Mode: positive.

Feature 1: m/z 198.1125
strong (>30%): 101.0598 [C5H9O2+] 198.1125 [C10H16NO3+ (precursor)]
medium (5-30%): 83.0494 [C5H7O+] 110.0601 [C6H8NO+] 111.0916 112.0952 127.0631 128.0706 [C6H10NO2+] 138.0916 [C8H12NO+] 152.1070 [C9H14NO+] 156.1022 [C8H14NO2+] 180.1020 [C10H14NO2+] 180.1211
weak (<5%): 87.0442 88.0756 96.0808 110.0966 [C7H12N+] 111.0440 126.0554 134.0964 [C9H12N+] 138.0550 [C7H8NO2+] 139.0868 152.0709 [C8H10NO2+] 162.0914 [C10H12NO+] 170.1178 [C9H16NO2+] 174.9848 180.0656
What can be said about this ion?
Ion formula C10H16NO3+; adduct and structure open. Confidence 1.00. Retention 237 s.

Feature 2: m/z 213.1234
strong (>30%): 177.1023 [C10H13N2O+] 195.1128 [C10H15N2O2+] 213.1234 [C10H17N2O3+ (precursor)]
medium (5-30%): 88.0758 [C4H10NO+] 123.0917 [C7H11N2+] 135.0916 [C8H11N2+] 149.1074 [C9H13N2+]
weak (<5%): 139.0865 [C7H11N2O+] 147.0917 [C9H11N2+] 151.0867 [C8H11N2O+] 159.0918 [C10H11N2+] 165.1024 [C9H13N2O+] 167.1180 [C9H15N2O+]
Annotation?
Ion C10H17N2O3+, likely [M+H]+ of C10H16N2O3; structure open. Confidence 0.99. Retention 237 s.
Possible structures for C10H16N2O3 [M+H]+ (probability): 8% Cc1cnc(C)c(CC(O)C(O)CO)n1 (in silico) | 7% 4-(5,6-dimethylpyrazin-2-yl)butane-1,2,3-triol, Cc1ncc(CC(O)C(O)CO)nc1C | 4% Cc1cnc(CC(O)C(O)CO)c(C)n1 (in silico) | 81% none of these

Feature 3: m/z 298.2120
strong (>30%): 211.1443 [C11H19N2O2+] 298.2122 [C15H28N3O3+ (precursor)]
medium (5-30%): 84.0810 [C5H10N+] 127.0866 [C6H11N2O+] 183.1494 [C10H19N2O+] 280.2016 [C15H26N3O2+]
weak (<5%): 82.0653 [C5H8N+] 85.0399 88.0757 [C4H10NO+] 99.0917 [C5H11N2+] 112.0757 [C6H10NO+] 138.1278 [C9H16N+] 155.0814 [C7H11N2O2+] 167.0818 181.1336 [C10H17N2O+]
Best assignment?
Ion formula probably C15H28N3O3+. Confidence 0.81. Retention 238 s.

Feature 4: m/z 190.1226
strong (>30%): 119.0731 [C8H9N+•] 172.1122 [C12H14N+] 190.1227 [C12H16NO+ (precursor)]
medium (5-30%): 91.0543 [C7H7+] 118.0651 [C8H8N+] 120.0809 [C8H10N+] 131.0856 [C10H11+] 157.0889
weak (<5%): 105.0699 162.1279
Annotation?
Ion formula C12H16NO+; adduct and structure open. May be an in-source fragment. Confidence 0.99. Retention 239 s.

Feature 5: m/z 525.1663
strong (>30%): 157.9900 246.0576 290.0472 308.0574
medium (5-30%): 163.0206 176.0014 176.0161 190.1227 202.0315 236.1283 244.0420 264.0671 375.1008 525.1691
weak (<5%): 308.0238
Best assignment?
Unknown. Retention 239 s.

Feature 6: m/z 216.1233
strong (>30%): 180.1019 [C10H14NO2+] 198.1125 [C10H16NO3+] 216.1233 [C10H18NO4+ (precursor)]
medium (5-30%): 86.0602 [C4H8NO+] 87.0680 88.0758 [C4H10NO+] 98.0965 [C6H12N+] 110.0601 [C6H8NO+] 111.0441 [C6H7O2+] 126.0550 [C6H8NO2+] 127.0628 128.0706 [C6H10NO2+] 138.0914 [C8H12NO+] 145.0734 152.1070 [C9H14NO+] 156.1021 [C8H14NO2+]
weak (<5%): 83.0494 96.0808 98.0602 [C5H8NO+] 101.0234 [C4H5O3+] 110.0965 [C7H12N+] 112.0756 [C6H10NO+] 129.0546 [C6H9O3+] 134.0964 [C9H12N+] 136.1120 144.0656 [C6H10NO3+] 162.0914 [C10H12NO+] 170.1177 [C9H16NO2+]
Which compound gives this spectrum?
Ion formula C10H18NO4+; adduct and structure open. Confidence 1.00. Retention 238 s.

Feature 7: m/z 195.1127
strong (>30%): 97.0761 [C5H9N2+] 195.1127 [C10H15N2O2+ (precursor)]
medium (5-30%): 149.1075 [C9H13N2+]
weak (<5%): 96.0682 99.0442 [C5H7O2+] 177.1023 [C10H13N2O+]
What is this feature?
Ion formula C10H15N2O2+; adduct and structure open. Confidence 0.99. Retention 239 s.

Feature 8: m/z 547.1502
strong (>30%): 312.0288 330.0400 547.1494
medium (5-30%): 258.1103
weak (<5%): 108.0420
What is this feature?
No confident match or formula. Retention 238 s.

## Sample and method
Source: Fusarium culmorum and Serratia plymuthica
Mass spectrometer: Q-Exactive
Preparation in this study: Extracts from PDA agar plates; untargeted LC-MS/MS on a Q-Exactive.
Medium: PDA agar
Treatment: co-culture interaction zone
Project: Fusarium - Serratia Interaction
Keywords: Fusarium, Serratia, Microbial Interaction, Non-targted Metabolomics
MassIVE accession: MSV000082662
